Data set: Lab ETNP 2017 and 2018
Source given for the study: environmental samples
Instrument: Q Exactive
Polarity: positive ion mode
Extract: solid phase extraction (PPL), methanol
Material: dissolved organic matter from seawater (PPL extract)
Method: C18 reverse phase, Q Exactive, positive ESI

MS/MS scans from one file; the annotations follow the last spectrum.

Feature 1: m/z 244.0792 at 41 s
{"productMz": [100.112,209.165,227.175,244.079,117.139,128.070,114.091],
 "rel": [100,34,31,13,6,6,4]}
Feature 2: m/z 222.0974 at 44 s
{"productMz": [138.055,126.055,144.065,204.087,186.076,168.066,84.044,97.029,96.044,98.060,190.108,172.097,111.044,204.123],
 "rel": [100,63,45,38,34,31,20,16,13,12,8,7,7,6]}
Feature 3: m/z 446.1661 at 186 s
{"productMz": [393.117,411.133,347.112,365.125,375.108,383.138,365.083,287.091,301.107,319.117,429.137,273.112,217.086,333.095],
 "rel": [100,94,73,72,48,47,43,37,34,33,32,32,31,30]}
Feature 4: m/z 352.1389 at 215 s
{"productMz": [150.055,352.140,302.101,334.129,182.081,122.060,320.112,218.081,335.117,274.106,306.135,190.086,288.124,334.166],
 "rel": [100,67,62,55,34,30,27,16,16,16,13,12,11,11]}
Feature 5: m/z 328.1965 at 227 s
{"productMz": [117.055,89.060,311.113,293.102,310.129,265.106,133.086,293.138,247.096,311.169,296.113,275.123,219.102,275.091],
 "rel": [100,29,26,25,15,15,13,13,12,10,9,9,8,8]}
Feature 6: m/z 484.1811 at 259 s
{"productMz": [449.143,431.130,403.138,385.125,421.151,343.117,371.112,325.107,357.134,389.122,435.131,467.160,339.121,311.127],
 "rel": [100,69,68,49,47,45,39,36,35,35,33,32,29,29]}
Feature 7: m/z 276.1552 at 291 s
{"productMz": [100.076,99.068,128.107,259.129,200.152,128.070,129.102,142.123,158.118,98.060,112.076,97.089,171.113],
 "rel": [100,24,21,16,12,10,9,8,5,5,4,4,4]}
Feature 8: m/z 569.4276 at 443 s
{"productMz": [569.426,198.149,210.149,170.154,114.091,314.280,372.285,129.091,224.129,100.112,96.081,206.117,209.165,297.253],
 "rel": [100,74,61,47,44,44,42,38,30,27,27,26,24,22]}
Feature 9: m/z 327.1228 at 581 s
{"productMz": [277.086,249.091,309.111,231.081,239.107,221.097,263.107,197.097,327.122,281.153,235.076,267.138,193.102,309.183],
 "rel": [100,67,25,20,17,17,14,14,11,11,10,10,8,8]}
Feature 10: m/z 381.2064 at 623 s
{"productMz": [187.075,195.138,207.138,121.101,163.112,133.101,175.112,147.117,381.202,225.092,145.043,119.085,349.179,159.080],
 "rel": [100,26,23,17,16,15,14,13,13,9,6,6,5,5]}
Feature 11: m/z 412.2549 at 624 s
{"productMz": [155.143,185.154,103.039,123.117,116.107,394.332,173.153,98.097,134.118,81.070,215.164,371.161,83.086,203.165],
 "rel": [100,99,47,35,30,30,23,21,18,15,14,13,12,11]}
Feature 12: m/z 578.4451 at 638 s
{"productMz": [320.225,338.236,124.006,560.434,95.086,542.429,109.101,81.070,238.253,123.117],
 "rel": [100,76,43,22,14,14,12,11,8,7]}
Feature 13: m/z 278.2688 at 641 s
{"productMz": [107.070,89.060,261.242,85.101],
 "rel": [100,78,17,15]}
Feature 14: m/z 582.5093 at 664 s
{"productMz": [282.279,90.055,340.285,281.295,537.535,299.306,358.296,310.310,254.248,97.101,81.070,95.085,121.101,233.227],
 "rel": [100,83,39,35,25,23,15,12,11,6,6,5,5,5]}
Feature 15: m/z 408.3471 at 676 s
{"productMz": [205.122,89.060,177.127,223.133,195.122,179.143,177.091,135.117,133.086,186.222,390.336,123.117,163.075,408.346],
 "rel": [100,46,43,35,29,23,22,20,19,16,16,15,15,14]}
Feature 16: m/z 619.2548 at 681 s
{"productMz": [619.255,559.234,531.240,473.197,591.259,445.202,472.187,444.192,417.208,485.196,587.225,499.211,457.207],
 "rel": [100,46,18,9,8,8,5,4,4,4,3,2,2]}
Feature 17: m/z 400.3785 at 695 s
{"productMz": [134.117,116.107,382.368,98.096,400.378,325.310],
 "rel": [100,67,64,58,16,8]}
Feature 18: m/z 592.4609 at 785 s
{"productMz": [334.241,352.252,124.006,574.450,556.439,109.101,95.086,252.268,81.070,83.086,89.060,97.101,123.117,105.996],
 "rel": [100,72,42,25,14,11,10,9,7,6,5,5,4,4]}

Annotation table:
1 (244.0792): Composition C8H15NNaO6+; not identified further. Another ion of the same compound would help confirm this.
Peak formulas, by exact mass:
  m/z 114.091 C6H12NO+
  m/z 128.070 C6H10NO2+
  m/z 244.079 C8H15NNaO6+ (precursor)
2 (222.0974): Likely formula C8H15NO6 ([M+H]+, ion C8H16NO6+). Estimated probability 1.00.
Peak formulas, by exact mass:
  m/z 84.044 C4H6NO+
  m/z 96.044 C5H6NO+
  m/z 97.029 C5H5O2+
  m/z 98.060 C5H8NO+
  m/z 111.044 C6H7O2+
  m/z 126.055 C6H8NO2+
  m/z 138.055 C7H8NO2+
  m/z 144.065 C6H10NO3+
  m/z 168.066 C8H10NO3+
  m/z 186.076 C8H12NO4+
  m/z 204.087 C8H14NO5+
3 (446.1661): Likely formula C19H24O11 ([M+NH4]+, ion C19H28NO11+). Estimated probability 0.95.
Peak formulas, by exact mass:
  m/z 217.086 C13H13O3+
  m/z 273.112 C16H17O4+
  m/z 287.091 C16H15O5+
  m/z 301.107 C17H17O5+
  m/z 319.117 C17H19O6+
  m/z 333.095 C17H17O7+
  m/z 347.112 C18H19O7+
  m/z 365.125 C18H21O8+
  m/z 375.108 C19H19O8+
  m/z 393.117 C19H21O9+
  m/z 429.137 C19H25O11+
4 (352.1389): Composition C17H22NO7+; not identified further.
Peak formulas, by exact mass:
  m/z 122.060 C7H8NO+
  m/z 150.055 C8H8NO2+
  m/z 182.081 C9H12NO3+
  m/z 190.086 C11H12NO2+
  m/z 218.081 C12H12NO3+
  m/z 274.106 C15H16NO4+
  m/z 288.124 C16H18NO4+
  m/z 302.101 C16H16NO5+
  m/z 306.135 C16H20NO5+
  m/z 320.112 C16H18NO6+
  m/z 334.129 C17H20NO6+
  m/z 352.140 C17H22NO7+ (precursor)
5 (328.1965): Likely formula C13H26O8 ([M+NH4]+, ion C13H30NO8+).
Peak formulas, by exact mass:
  m/z 89.060 C4H9O2+
  m/z 117.055 C5H9O3+
  m/z 133.086 C6H13O3+
  m/z 311.169 C13H27O8+
Ranked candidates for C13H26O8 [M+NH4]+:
  COC(=O)COCCOCCOCCOCCOCCO 18%
  none of these 82%
6 (484.1811): Composition C22H30NO11+; not identified further.
Peak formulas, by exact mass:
  m/z 311.127 C19H19O4+
  m/z 325.107 C19H17O5+
  m/z 339.121 C20H19O5+
  m/z 343.117 C19H19O6+
  m/z 357.134 C20H21O6+
  m/z 371.112 C20H19O7+
  m/z 389.122 C20H21O8+
  m/z 403.138 C21H23O8+
  m/z 421.151 C21H25O9+
  m/z 449.143 C22H25O10+
7 (276.1552): Likely formula C11H21N3O5 ([M+H]+, ion C11H22N3O5+). Estimated probability 0.93.
Peak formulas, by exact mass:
  m/z 98.060 C5H8NO+
  m/z 100.076 C5H10NO+
  m/z 112.076 C6H10NO+
  m/z 128.070 C6H10NO2+
  m/z 128.107 C7H14NO+
  m/z 129.102 C6H13N2O+
  m/z 142.123 C8H16NO+
  m/z 158.118 C8H16NO2+
  m/z 171.113 C8H15N2O2+
  m/z 259.129 C11H19N2O5+
8 (569.4276): Likely formula C30H56N4O6 ([M+H]+, ion C30H57N4O6+). Estimated probability 0.98.
Peak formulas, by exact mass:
  m/z 96.081 C6H10N+
  m/z 100.112 C6H14N+
  m/z 114.091 C6H12NO+
  m/z 129.091 C7H13O2+
  m/z 170.154 C10H20NO+
  m/z 198.149 C11H20NO2+
  m/z 206.117 C12H16NO2+
  m/z 209.165 C12H21N2O+
  m/z 210.149 C12H20NO2+
  m/z 224.129 C12H18NO3+
  m/z 297.253 C17H33N2O2+
  m/z 314.280 C17H36N3O2+
  m/z 372.285 C19H38N3O4+
  m/z 569.426 C30H57N4O6+ (precursor)
9 (327.1228): Composition C19H19O5+; not identified further.
Peak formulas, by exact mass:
  m/z 193.102 C15H13+
  m/z 197.097 C14H13O+
  m/z 221.097 C16H13O+
  m/z 231.081 C17H11O+
  m/z 235.076 C16H11O2+
  m/z 239.107 C16H15O2+
  m/z 249.091 C17H13O2+
  m/z 263.107 C18H15O2+
  m/z 277.086 C18H13O3+
  m/z 309.111 C19H17O4+
  m/z 327.122 C19H19O5+ (precursor)
10 (381.2064): Composition C24H29O4+; not identified further. Estimated probability 0.97.
Peak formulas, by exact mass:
  m/z 119.085 C9H11+
  m/z 121.101 C9H13+
  m/z 133.101 C10H13+
  m/z 147.117 C11H15+
  m/z 159.080 C11H11O+
  m/z 163.112 C11H15O+
  m/z 175.112 C12H15O+
  m/z 187.075 C12H11O2+
  m/z 195.138 C12H19O2+
  m/z 207.138 C13H19O2+
  m/z 225.092 C15H13O2+
  m/z 349.179 C23H25O3+
  m/z 381.202 C24H29O4+ (precursor)
11 (412.2549): Composition C18H38NO9+; not identified further. Estimated probability 0.96.
Peak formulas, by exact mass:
  m/z 81.070 C6H9+
  m/z 83.086 C6H11+
  m/z 103.039 C4H7O3+
  m/z 123.117 C9H15+
  m/z 155.143 C10H19O+
  m/z 173.153 C10H21O2+
  m/z 185.154 C11H21O2+
  m/z 203.165 C11H23O3+
  m/z 215.164 C12H23O3+
12 (578.4451): Likely formula C31H63NO6S ([M+H]+, ion C31H64NO6S+). Estimated probability 0.98.
Peak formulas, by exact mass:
  m/z 81.070 C6H9+
  m/z 95.086 C7H11+
  m/z 109.101 C8H13+
  m/z 123.117 C9H15+
  m/z 124.006 C2H6NO3S+
  m/z 238.253 C16H32N+
  m/z 320.225 C16H34NO3S+
  m/z 338.236 C16H36NO4S+
  m/z 560.434 C31H62NO5S+
Ranked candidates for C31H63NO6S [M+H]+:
  CCCCCCCCCCCCCC(O)C(=O)NC(CS(=O)(=O)O)C(O)CCCCCCCCCCCCC 12%
  CC(C)CCCCCCCCCCC(O)C(=O)NC(CS(=O)(=O)O)C(O)CCCCCCCCCCC(C)C (in silico) 8%
  none of these 80%
13 (278.2688): Likely formula C15H32O3 ([M+NH4]+, ion C15H36NO3+).
Peak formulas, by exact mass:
  m/z 85.101 C6H13+
  m/z 107.070 C4H11O3+
  m/z 261.242 C15H33O3+
Ranked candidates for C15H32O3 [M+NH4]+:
  2-(2-undecoxyethoxy)ethanol, CCCCCCCCCCCOCCOCCO 40%
  2-[2-(9-methyldecoxy)ethoxy]ethanol, CC(C)CCCCCCCCOCCOCCO 5%
  none of these 55%
14 (582.5093): Likely formula C35H67NO5 ([M+H]+, ion C35H68NO5+).
Peak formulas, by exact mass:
  m/z 81.070 C6H9+
  m/z 90.055 C3H8NO2+
  m/z 95.085 C7H11+
  m/z 97.101 C7H13+
  m/z 121.101 C9H13+
  m/z 233.227 C17H29+
  m/z 254.248 C16H32NO+
  m/z 282.279 C18H36NO+
  m/z 310.310 C20H40NO+
  m/z 340.285 C20H38NO3+
  m/z 358.296 C20H40NO4+
15 (408.3471): Composition C25H46NO3+; not identified further.
Peak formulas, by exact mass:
  m/z 123.117 C9H15+
  m/z 135.117 C10H15+
  m/z 163.075 C10H11O2+
  m/z 177.091 C11H13O2+
  m/z 177.127 C12H17O+
  m/z 179.143 C12H19O+
  m/z 186.222 C12H28N+
  m/z 205.122 C13H17O2+
  m/z 223.133 C13H19O3+
  m/z 390.336 C25H44NO2+
  m/z 408.346 C25H46NO3+ (precursor)
16 (619.2548): Likely formula C36H34N4O6 ([M+H]+, ion C36H35N4O6+).
Peak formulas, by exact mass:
  m/z 417.208 C28H25N4+
  m/z 444.192 C26H26N3O4+
  m/z 472.187 C27H26N3O5+
  m/z 473.197 C30H25N4O2+
  m/z 531.240 C33H31N4O3+
  m/z 559.234 C34H31N4O4+
  m/z 591.259 C35H35N4O5+
  m/z 619.255 C36H35N4O6+ (precursor)
17 (400.3785): Likely formula C24H49NO3 ([M+H]+, ion C24H50NO3+). Estimated probability 0.99.
Peak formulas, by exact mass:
  m/z 98.096 C6H12N+
  m/z 116.107 C6H14NO+
  m/z 134.117 C6H16NO2+
  m/z 325.310 C21H41O2+
  m/z 382.368 C24H48NO2+
  m/z 400.378 C24H50NO3+ (precursor)
Ranked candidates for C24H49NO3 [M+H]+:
  N,N-bis(2-hydroxypropyl)octadecanamide, CCCCCCCCCCCCCCCCCC(=O)N(CC(C)O)CC(C)O 23%
  none of these 77%
18 (592.4609): Likely formula C32H65NO6S ([M+H]+, ion C32H66NO6S+). Class: Fatty Acyls.
Peak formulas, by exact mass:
  m/z 81.070 C6H9+
  m/z 83.086 C6H11+
  m/z 95.086 C7H11+
  m/z 97.101 C7H13+
  m/z 105.996 C2H4NO2S+
  m/z 109.101 C8H13+
  m/z 123.117 C9H15+
  m/z 124.006 C2H6NO3S+
  m/z 252.268 C17H34N+
  m/z 334.241 C17H36NO3S+
  m/z 352.252 C17H38NO4S+
  m/z 556.439 C32H62NO4S+
  m/z 574.450 C32H64NO5S+
Ranked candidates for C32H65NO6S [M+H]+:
  CC(C)CCCCCCCCCCCC(O)C(CS(=O)(=O)O)NC(=O)C(O)CCCCCCCCCCC(C)C 23%
  CCCCCCCCCCCCCCC(O)C(CS(=O)(=O)O)NC(=O)C(O)CCCCCCCCCCCCC 3%
  none of these 74%
